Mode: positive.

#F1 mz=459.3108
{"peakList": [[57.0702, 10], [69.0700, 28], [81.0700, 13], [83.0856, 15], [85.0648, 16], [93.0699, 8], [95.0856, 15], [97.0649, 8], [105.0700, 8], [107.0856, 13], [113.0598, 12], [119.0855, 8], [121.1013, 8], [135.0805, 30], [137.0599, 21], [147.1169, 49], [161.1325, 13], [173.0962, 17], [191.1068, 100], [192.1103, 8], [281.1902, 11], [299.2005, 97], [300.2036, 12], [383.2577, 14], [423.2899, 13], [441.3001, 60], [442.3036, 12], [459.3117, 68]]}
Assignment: Composition C28H43O5+; not identified further. Confidence 0.97. tR 6.8 min.
Peak formulas, by exact mass: 57.0702: C4H9+; 69.0700: C5H9+; 81.0700: C6H9+; 83.0856: C6H11+; 85.0648: C5H9O+; 93.0699: C7H9+; 95.0856: C7H11+; 97.0649: C6H9O+; 105.0700: C8H9+; 107.0856: C8H11+; 113.0598: C6H9O2+; 119.0855: C9H11+; 135.0805: C9H11O+; 137.0599: C8H9O2+; 147.1169: C11H15+; 161.1325: C12H17+; 173.0962: C12H13O+; 191.1068: C12H15O2+; 281.1902: C20H25O+; 299.2005: C20H27O2+; 383.2577: C25H35O3+ (loss of C3H8O2); 423.2899: C28H39O3+ (loss of 2 H2O); 441.3001: C28H41O4+ (loss of H2O); 459.3117: precursor

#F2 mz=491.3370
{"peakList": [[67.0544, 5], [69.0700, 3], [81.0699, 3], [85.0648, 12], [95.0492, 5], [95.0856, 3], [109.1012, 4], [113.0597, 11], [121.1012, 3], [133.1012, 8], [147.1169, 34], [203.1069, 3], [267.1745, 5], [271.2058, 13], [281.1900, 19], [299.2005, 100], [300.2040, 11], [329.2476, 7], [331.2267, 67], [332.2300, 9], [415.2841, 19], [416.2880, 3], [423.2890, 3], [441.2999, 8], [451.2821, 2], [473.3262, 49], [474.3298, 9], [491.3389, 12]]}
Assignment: Composition C29H47O6+; not identified further. Confidence 0.94. tR 6.8 min.
Peak formulas, by exact mass: 67.0544: C5H7+; 85.0648: C5H9O+; 95.0492: C6H7O+; 113.0597: C6H9O2+; 147.1169: C11H15+; 267.1745: C19H23O+; 271.2058: C19H27O+; 299.2005: C20H27O2+; 329.2476: C22H33O2+; 331.2267: C21H31O3+; 415.2841: C26H39O4+ (loss of C3H8O2); 441.2999: C28H41O4+ (loss of CH6O2); 473.3262: C29H45O5+ (loss of H2O); 491.3389: precursor

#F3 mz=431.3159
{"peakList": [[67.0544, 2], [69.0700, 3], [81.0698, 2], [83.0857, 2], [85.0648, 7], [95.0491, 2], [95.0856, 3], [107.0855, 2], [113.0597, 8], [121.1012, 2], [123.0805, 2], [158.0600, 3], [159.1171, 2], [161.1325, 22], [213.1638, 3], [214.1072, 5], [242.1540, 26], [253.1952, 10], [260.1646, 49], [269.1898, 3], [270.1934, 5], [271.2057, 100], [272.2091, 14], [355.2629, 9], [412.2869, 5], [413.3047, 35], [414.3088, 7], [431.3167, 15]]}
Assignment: Ion C27H43O4+, likely [M+H]+ of C27H42O4; structure open. Likely class: Steroids and steroid derivatives. Confidence 0.94. tR 6.8 min.
Peak formulas, by exact mass: 85.0648: C5H9O+; 113.0597: C6H9O2+; 161.1325: C12H17+; 253.1952: C19H25+; 271.2057: C19H27O+; 355.2629: C24H35O2+ (loss of C3H8O2); 413.3047: C27H41O3+ (loss of H2O); 431.3167: precursor

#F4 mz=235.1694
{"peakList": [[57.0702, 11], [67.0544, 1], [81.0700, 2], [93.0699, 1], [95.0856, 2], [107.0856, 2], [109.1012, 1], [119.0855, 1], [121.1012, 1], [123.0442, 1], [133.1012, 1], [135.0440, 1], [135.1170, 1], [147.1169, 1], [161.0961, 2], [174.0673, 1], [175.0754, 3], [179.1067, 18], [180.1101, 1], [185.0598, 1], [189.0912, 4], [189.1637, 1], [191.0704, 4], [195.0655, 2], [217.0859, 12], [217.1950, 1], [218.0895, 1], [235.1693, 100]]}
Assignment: Ion C15H23O2+, likely [M+H]+ of C15H22O2; structure open. Confidence 0.96. tR 6.8 min.
Peak formulas, by exact mass: 57.0702: C4H9+; 67.0544: C5H7+; 81.0700: C6H9+; 93.0699: C7H9+; 95.0856: C7H11+; 107.0856: C8H11+; 109.1012: C8H13+; 119.0855: C9H11+; 123.0442: C7H7O2+; 135.0440: C8H7O2+; 135.1170: C10H15+; 147.1169: C11H15+ (loss of C4H8O2); 161.0961: C11H13O+ (loss of C4H10O); 179.1067: C11H15O2+ (loss of C4H8); 189.1637: C14H21+ (loss of CH2O2); 235.1693: precursor
Possible structures for C15H22O2 [M+H]+ (probability): 3,5-Ditert-butyl-4-hydroxybenzaldehyde, CC(C)(C)c1cc(C=O)cc(C(C)(C)C)c1O 38%; 3,5-Di-tert-butylsalicylaldehyde, CC(C)(C)c1cc(C=O)c(O)c(C(C)(C)C)c1 19%; 3,5-Di-tert-butylbenzoic acid, CC(C)(C)c1cc(C(=O)O)cc(C(C)(C)C)c1 4%; something else 39%

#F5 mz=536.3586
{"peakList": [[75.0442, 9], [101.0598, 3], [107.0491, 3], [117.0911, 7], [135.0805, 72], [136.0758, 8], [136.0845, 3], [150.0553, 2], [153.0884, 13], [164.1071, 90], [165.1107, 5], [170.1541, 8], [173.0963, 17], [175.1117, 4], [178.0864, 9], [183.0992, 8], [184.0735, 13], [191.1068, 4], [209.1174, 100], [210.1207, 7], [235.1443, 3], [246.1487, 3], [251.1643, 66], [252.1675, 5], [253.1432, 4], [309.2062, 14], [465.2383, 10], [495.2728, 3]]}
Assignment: Composition C30H50NO7+; not identified further. Likely class: Benzene and substituted derivatives. Confidence 0.97. tR 6.8 min.
Peak formulas, by exact mass: 75.0442: C3H7O2+; 117.0911: C6H13O2+; 135.0805: C9H11O+; 164.1071: C10H14NO+; 170.1541: C10H20NO+; 173.0963: C12H13O+; 178.0864: C10H12NO2+; 184.0735: C9H12O4+•; 209.1174: C12H17O3+; 251.1643: C15H23O3+; 253.1432: C14H21O4+; 309.2062: C18H29O4+

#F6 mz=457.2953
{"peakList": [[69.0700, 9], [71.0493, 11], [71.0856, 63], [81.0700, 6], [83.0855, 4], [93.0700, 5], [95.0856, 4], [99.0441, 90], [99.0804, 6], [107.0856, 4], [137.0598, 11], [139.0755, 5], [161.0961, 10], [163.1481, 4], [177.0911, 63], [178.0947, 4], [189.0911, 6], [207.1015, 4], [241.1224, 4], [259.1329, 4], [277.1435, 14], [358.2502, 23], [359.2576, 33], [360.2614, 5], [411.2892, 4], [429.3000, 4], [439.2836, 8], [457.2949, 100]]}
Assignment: Composition C28H41O5+; not identified further. Confidence 0.99. tR 6.9 min.
Peak formulas, by exact mass: 69.0700: C5H9+; 71.0493: C4H7O+; 71.0856: C5H11+; 81.0700: C6H9+; 83.0855: C6H11+; 93.0700: C7H9+; 99.0441: C5H7O2+; 99.0804: C6H11O+; 107.0856: C8H11+; 137.0598: C8H9O2+; 139.0755: C8H11O2+; 161.0961: C11H13O+; 177.0911: C11H13O2+; 189.0911: C12H13O2+; 207.1015: C12H15O3+; 241.1224: C16H17O2+; 259.1329: C16H19O3+; 277.1435: C16H21O4+; 358.2502: C23H34O3+•; 359.2576: C23H35O3+ (loss of C5H6O2); 411.2892: C27H39O3+ (loss of CH2O2); 429.3000: C27H41O4+ (loss of CO); 439.2836: C28H39O4+ (loss of H2O); 457.2949: precursor

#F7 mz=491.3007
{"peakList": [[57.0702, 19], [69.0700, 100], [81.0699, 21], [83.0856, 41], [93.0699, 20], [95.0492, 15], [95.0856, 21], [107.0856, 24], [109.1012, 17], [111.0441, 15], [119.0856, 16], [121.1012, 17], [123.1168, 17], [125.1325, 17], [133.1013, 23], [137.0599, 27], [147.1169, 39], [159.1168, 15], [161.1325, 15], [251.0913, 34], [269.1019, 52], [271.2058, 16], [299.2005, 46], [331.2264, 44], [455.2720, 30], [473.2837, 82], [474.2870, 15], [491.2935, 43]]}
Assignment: Composition C28H43O7+; not identified further. Confidence 0.97. tR 6.9 min.
Peak formulas, by exact mass: 57.0702: C4H9+; 69.0700: C5H9+; 81.0699: C6H9+; 83.0856: C6H11+; 93.0699: C7H9+; 95.0492: C6H7O+; 95.0856: C7H11+; 107.0856: C8H11+; 109.1012: C8H13+; 111.0441: C6H7O2+; 119.0856: C9H11+; 125.1325: C9H17+; 137.0599: C8H9O2+; 147.1169: C11H15+; 159.1168: C12H15+; 161.1325: C12H17+; 251.0913: C13H15O5+; 269.1019: C13H17O6+; 271.2058: C19H27O+; 299.2005: C20H27O2+; 331.2264: C21H31O3+

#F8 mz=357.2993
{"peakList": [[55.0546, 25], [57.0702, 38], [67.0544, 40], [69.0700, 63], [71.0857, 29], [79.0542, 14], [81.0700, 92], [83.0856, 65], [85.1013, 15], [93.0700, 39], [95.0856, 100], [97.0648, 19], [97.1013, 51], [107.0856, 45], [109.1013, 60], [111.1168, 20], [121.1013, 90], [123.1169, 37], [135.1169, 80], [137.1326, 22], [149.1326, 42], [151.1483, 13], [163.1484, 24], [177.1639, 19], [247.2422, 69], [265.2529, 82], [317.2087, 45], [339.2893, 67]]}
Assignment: Lipid MG 18:1 (C21H40O4, [M+H]+); chains and positions are not fixed. Confidence 0.96. tR 7.0 min.
Peak formulas, by exact mass: 55.0546: C4H7+; 57.0702: C4H9+; 67.0544: C5H7+; 69.0700: C5H9+; 71.0857: C5H11+; 79.0542: C6H7+; 81.0700: C6H9+; 83.0856: C6H11+; 85.1013: C6H13+; 93.0700: C7H9+; 95.0856: C7H11+; 97.0648: C6H9O+; 97.1013: C7H13+; 107.0856: C8H11+; 109.1013: C8H13+; 111.1168: C8H15+; 135.1169: C10H15+; 137.1326: C10H17+; 149.1326: C11H17+; 151.1483: C11H19+; 163.1484: C12H19+; 177.1639: C13H21+; 247.2422: C18H31+; 265.2529: C18H33O+ (loss of C3H8O3); 339.2893: C21H39O3+ (loss of H2O)

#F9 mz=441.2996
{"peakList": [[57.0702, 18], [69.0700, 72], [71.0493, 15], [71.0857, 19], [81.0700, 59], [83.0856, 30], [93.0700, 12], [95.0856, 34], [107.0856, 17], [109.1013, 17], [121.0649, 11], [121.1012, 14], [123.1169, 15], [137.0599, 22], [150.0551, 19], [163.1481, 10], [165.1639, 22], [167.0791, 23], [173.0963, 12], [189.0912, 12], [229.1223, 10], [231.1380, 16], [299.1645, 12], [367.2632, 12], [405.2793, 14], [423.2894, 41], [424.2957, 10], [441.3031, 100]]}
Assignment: Not annotated. tR 7.0 min.

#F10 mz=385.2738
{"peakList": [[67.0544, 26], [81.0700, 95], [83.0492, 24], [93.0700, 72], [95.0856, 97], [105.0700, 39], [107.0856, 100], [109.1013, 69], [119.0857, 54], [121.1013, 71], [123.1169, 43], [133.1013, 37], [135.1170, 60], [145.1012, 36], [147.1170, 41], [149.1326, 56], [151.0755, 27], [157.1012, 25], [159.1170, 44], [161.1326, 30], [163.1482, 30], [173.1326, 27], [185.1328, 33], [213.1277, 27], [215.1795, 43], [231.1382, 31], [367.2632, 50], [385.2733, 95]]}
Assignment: terpestacin, C25H38O4, [M+H-H2O]+, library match (level 2). SMILES CC1=CCC2(C)C(=O)C(O)=C(C(C)CO)C2CC=C(C)C(O)CCC(C)=CCC1. Compound class: Organic oxygen compounds > Organooxygen compounds. tR 7.0 min.
Peak formulas, by exact mass: 81.0700: C6H9+; 93.0700: C7H9+; 95.0856: C7H11+; 105.0700: C8H9+; 107.0856: C8H11+; 109.1013: C8H13+; 119.0857: C9H11+; 135.1170: C10H15+; 145.1012: C11H13+; 147.1170: C11H15+; 149.1326: C11H17+; 151.0755: C9H11O2+; 157.1012: C12H13+; 159.1170: C12H15+; 161.1326: C12H17+; 163.1482: C12H19+; 173.1326: C13H17+; 185.1328: C14H17+; 213.1277: C15H17O+; 215.1795: C16H23+; 231.1382: C15H19O2+; 367.2632: C25H35O2+ (loss of H2O); 385.2733: precursor

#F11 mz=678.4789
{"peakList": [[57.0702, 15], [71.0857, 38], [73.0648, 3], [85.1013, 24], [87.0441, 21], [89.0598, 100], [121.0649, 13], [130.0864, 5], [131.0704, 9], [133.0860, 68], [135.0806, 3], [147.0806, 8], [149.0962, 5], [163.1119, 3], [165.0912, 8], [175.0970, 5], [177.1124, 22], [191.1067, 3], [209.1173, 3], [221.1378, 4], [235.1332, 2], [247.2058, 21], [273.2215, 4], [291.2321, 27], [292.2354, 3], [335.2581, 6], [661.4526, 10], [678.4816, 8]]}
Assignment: Composition C35H68NO11+; not identified further. Confidence 0.99. tR 7.0 min.
Peak formulas, by exact mass: 57.0702: C4H9+; 71.0857: C5H11+; 85.1013: C6H13+; 87.0441: C4H7O2+; 89.0598: C4H9O2+; 121.0649: C8H9O+; 131.0704: C6H11O3+; 147.0806: C10H11O+; 149.0962: C10H13O+; 165.0912: C10H13O2+; 175.0970: C8H15O4+; 177.1124: C8H17O4+; 247.2058: C17H27O+; 291.2321: C19H31O2+; 335.2581: C21H35O3+; 661.4526: C35H65O11+ (loss of NH3); 678.4816: precursor

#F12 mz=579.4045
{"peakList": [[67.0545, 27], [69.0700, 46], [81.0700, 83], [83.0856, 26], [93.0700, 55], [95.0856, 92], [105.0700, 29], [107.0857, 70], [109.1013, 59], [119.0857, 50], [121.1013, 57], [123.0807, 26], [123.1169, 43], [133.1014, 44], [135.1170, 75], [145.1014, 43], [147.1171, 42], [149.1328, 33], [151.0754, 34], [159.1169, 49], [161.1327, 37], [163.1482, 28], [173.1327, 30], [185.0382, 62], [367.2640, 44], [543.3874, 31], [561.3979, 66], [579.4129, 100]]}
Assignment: Unassigned. tR 7.0 min.

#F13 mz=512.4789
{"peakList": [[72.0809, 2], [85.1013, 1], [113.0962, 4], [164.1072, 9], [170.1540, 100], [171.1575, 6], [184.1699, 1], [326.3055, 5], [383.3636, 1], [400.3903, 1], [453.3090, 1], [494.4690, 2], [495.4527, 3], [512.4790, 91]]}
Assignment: Tentative composition C30H62N3O3+. Confidence 0.67. tR 7.0 min.
Peak formulas, by exact mass: 113.0962: C7H13O+; 164.1072: C10H14NO+; 170.1540: C10H20NO+; 326.3055: C20H40NO2+; 512.4790: precursor

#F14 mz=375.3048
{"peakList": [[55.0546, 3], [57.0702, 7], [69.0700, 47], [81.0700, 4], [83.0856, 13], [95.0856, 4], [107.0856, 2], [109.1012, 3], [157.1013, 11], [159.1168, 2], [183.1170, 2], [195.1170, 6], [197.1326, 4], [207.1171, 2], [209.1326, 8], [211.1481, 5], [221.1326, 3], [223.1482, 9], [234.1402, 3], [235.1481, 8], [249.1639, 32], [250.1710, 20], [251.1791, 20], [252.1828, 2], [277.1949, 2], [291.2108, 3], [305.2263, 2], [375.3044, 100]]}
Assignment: Composition C28H39+; not identified further. Confidence 1.00. tR 7.0 min.
Peak formulas, by exact mass: 55.0546: C4H7+; 57.0702: C4H9+; 69.0700: C5H9+; 81.0700: C6H9+; 83.0856: C6H11+; 95.0856: C7H11+; 107.0856: C8H11+; 109.1012: C8H13+; 157.1013: C12H13+; 159.1168: C12H15+; 183.1170: C14H15+; 195.1170: C15H15+; 197.1326: C15H17+; 207.1171: C16H15+; 209.1326: C16H17+; 211.1481: C16H19+; 221.1326: C17H17+; 223.1482: C17H19+; 235.1481: C18H19+; 249.1639: C19H21+; 250.1710: C19H22+•; 251.1791: C19H23+; 277.1949: C21H25+ (loss of C7H14); 291.2108: C22H27+ (loss of C6H12); 305.2263: C23H29+ (loss of C5H10); 375.3044: precursor

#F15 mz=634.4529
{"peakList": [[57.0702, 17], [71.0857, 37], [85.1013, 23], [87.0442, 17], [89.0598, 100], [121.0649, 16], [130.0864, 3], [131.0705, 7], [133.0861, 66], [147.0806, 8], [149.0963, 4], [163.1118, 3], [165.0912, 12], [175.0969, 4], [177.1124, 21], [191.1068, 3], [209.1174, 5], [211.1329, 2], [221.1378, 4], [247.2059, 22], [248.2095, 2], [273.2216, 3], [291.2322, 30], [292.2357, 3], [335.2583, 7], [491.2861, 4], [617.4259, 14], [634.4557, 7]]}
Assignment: [M+NH4]+, C33H60O10, C(COc1ccc(CCCCCCCCC)cc1)OCCOCCOCCOCCOCCOCCOCCOCCO, Nonoxynol-9 [level 2] Regioisomers cannot be ruled out by MS2. (Benzenoids > Phenol ethers). tR 7.0 min.
Peak formulas, by exact mass: 57.0702: C4H9+ (*CCCC); 71.0857: C5H11+ (*CCCCC); 85.1013: C6H13+ (*CCCCCC); 87.0442: C4H7O2+; 89.0598: C4H9O2+ (*CCOCCO); 121.0649: C8H9O+; 131.0705: C6H11O3+; 147.0806: C10H11O+; 149.0963: C10H13O+; 163.1118: C11H15O+; 165.0912: C10H13O2+; 175.0969: C8H15O4+; 177.1124: C8H17O4+ (*CCOCCOCCOCCO); 191.1068: C12H15O2+; 209.1174: C12H17O3+; 211.1329: C12H19O3+; 221.1378: C10H21O5+ (*CCOCCOCCOCCOCCO); 247.2059: C17H27O+ (*CCOc1ccc(CCCCCCCCC)cc1); 273.2216: C19H29O+; 291.2322: C19H31O2+ (*CCOCCOc1ccc(CCCCCCCCC)cc1); 335.2583: C21H35O3+ (*CCOCCOCCOc1ccc(CCCCCCCCC)cc1); 491.2861: C24H43O10+ (*c1ccc(OCCOCCOCCOCCOCCOCCOCCOCCOCCO)cc1); 617.4259: C33H61O10+ (loss of NH3); 634.4557: precursor

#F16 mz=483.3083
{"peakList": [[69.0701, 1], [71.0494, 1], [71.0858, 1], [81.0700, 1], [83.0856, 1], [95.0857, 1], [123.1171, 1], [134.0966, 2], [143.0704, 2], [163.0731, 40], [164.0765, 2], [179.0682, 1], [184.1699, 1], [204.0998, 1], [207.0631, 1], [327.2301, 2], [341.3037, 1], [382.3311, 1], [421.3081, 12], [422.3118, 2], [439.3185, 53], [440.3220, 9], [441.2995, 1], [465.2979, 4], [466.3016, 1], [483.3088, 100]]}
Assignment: Ion C28H44NaO5+, likely [M+Na]+ of C28H44O5; structure open. Confidence 0.94. tR 7.1 min.
Peak formulas, by exact mass: 143.0704: C7H11O3+; 163.0731: C8H12NaO2+; 421.3081: C27H42NaO2+ (loss of CH2O3); 439.3185: C27H44NaO3+ (loss of CO2); 465.2979: C28H42NaO4+ (loss of H2O); 483.3088: precursor

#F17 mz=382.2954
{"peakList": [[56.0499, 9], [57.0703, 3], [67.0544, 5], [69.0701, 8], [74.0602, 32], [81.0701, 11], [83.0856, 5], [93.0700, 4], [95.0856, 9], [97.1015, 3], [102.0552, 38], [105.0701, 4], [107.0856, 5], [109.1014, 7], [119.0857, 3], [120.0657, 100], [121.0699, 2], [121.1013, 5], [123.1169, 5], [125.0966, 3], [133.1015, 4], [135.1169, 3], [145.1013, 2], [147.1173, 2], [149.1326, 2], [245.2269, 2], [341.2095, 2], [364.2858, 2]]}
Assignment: Composition C22H40NO4+; not identified further. Confidence 1.00. tR 7.1 min.
Peak formulas, by exact mass: 56.0499: C3H6N+; 67.0544: C5H7+; 69.0701: C5H9+; 74.0602: C3H8NO+; 81.0701: C6H9+; 83.0856: C6H11+; 95.0856: C7H11+; 102.0552: C4H8NO2+; 107.0856: C8H11+; 109.1014: C8H13+; 120.0657: C4H10NO3+

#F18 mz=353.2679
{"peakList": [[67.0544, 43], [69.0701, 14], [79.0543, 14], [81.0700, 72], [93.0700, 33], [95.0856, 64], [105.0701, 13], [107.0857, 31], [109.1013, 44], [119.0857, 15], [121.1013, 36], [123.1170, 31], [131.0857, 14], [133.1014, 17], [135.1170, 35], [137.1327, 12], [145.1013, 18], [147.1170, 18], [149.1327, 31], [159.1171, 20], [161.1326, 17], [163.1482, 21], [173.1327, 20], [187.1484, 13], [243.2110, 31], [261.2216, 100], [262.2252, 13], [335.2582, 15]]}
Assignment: Lipid MG 18:3 (C21H36O4, [M+H]+); chains and positions are not fixed. Confidence 0.93. tR 7.1 min.
Peak formulas, by exact mass: 67.0544: C5H7+; 69.0701: C5H9+; 79.0543: C6H7+; 81.0700: C6H9+; 93.0700: C7H9+; 95.0856: C7H11+; 105.0701: C8H9+; 107.0857: C8H11+; 109.1013: C8H13+; 119.0857: C9H11+; 131.0857: C10H11+; 135.1170: C10H15+; 137.1327: C10H17+; 145.1013: C11H13+; 147.1170: C11H15+; 149.1327: C11H17+; 159.1171: C12H15+; 161.1326: C12H17+; 163.1482: C12H19+; 173.1327: C13H17+; 187.1484: C14H19+; 243.2110: C18H27+; 261.2216: C18H29O+ (loss of C3H8O3); 335.2582: C21H35O3+ (loss of H2O)

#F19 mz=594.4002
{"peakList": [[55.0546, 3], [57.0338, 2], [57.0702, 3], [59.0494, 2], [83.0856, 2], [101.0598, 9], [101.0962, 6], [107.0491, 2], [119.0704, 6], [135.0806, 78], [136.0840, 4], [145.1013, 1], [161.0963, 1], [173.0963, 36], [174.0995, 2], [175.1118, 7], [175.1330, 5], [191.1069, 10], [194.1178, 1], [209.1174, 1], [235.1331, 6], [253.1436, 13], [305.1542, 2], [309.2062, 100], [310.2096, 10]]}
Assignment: Ion C33H56NO8+, likely [M+NH4]+ of C33H52O8; structure open. Likely class: Benzene and substituted derivatives. Confidence 0.99. tR 7.1 min.
Peak formulas, by exact mass: 101.0598: C5H9O2+; 101.0962: C6H13O+; 119.0704: C5H11O3+; 135.0806: C9H11O+; 173.0963: C12H13O+; 175.1118: C12H15O+; 175.1330: C9H19O3+; 191.1069: C12H15O2+; 235.1331: C14H19O3+; 253.1436: C14H21O4+; 309.2062: C18H29O4+
Possible structures for C33H52O8 [M+NH4]+ (probability): CCCCOCCOCC(O)COc1ccc(C(C)(C)c2ccc(OCC(O)COCCOCCCC)cc2)cc1 (in silico) 21%; something else 79%

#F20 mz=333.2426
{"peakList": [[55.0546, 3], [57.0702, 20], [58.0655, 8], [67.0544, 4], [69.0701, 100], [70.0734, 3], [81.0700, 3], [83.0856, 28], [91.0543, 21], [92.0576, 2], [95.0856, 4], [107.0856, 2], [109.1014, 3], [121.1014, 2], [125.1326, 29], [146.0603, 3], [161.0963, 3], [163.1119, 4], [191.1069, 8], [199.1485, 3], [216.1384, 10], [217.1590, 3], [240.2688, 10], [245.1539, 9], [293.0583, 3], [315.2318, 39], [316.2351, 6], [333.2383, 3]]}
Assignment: Composition C21H33O3+; not identified further. Likely class: Prenol lipids. Confidence 1.00. tR 7.1 min.
Peak formulas, by exact mass: 57.0702: C4H9+; 69.0701: C5H9+; 83.0856: C6H11+; 91.0543: C7H7+; 125.1326: C9H17+; 191.1069: C12H15O2+; 245.1539: C16H21O2+ (loss of C5H12O); 315.2318: C21H31O2+ (loss of H2O)

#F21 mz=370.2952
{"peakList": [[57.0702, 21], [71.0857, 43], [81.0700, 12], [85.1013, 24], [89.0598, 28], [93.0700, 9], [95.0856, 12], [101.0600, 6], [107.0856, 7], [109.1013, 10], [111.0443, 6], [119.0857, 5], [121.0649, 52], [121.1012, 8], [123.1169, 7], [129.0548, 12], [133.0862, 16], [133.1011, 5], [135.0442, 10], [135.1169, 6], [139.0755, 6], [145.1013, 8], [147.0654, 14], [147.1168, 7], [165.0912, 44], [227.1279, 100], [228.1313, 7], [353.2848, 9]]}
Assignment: Ion C21H40NO4+, likely [M+NH4]+ of C21H36O4; structure open. Likely class: Phenol ethers. Confidence 0.91. tR 7.1 min.
Peak formulas, by exact mass: 57.0702: C4H9+; 71.0857: C5H11+; 81.0700: C6H9+; 85.1013: C6H13+; 93.0700: C7H9+; 95.0856: C7H11+; 101.0600: C5H9O2+; 107.0856: C8H11+; 109.1013: C8H13+; 111.0443: C6H7O2+; 119.0857: C9H11+; 121.0649: C8H9O+; 129.0548: C6H9O3+; 135.0442: C8H7O2+; 135.1169: C10H15+; 139.0755: C8H11O2+; 145.1013: C11H13+; 147.0654: C6H11O4+; 147.1168: C11H15+; 165.0912: C10H13O2+; 227.1279: C12H19O4+
Possible structures for C21H36O4 [M+NH4]+ (probability): CCCCCCC(C)(C)c1ccc(OCCOCCOCCO)cc1 30%; something else 70%

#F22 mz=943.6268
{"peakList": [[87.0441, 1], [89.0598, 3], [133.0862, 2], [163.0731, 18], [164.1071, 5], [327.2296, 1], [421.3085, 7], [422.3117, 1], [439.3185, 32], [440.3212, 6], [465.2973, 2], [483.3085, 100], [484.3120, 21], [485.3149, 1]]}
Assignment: No confident match or formula. tR 7.1 min.

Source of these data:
Source: Alternaria
Instrument: Q Exactive
Time: 3 weeks
Method: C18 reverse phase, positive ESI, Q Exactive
Extract: ethyl acetate
Material: fungal culture extract
Project: Chemical and Genetic Fungal Diversity
